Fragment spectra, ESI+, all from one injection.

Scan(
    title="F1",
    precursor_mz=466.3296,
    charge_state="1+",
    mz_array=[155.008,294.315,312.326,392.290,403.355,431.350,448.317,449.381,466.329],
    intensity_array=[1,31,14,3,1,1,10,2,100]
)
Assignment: Ion C23H49NO6P+, likely [M+H]+ of C23H48NO6P; structure open. Confidence 0.98. Retention 2.9 min.
Peaks: 294.315: C20H40N+; 312.326: C20H42NO+; 392.290: C20H43NO4P+ (loss of C3H6O2); 448.317: C23H47NO5P+ (loss of H2O); 466.329: precursor

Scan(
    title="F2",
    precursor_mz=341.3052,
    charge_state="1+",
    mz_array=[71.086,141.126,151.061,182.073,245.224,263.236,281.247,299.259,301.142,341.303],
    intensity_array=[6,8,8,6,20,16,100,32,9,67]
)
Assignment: Best ion formula, uncertain: C21H41O3+. Confidence 0.75. Retention 2.9 min.
Peaks: 71.086: C5H11+; 141.126: C9H17O+; 245.224: C18H29+ (loss of C3H12O3); 263.236: C18H31O+ (loss of C3H10O2); 281.247: C18H33O2+ (loss of C3H8O); 299.259: C18H35O3+ (loss of C3H6); 341.303: precursor

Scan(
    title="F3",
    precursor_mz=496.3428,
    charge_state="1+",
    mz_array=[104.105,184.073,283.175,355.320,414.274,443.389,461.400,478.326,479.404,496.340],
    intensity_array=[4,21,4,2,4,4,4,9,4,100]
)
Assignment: The ion is C24H51NO7P+. Likely class: Glycerophospholipids. Confidence 1.00. Retention 3.0 min.
Peaks: 184.073: C5H15NO4P+; 355.320: C22H43O3+; 414.274: C22H41NO4P+ (loss of C2H10O3); 478.326: C24H49NO6P+ (loss of H2O); 496.340: precursor

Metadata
Method: QTOF positive mode
Run type: pooled QC
Study: Metabolomics Workbench ST000685 - GNPS - Lipidomics analysis for human liver cell lines
Accession: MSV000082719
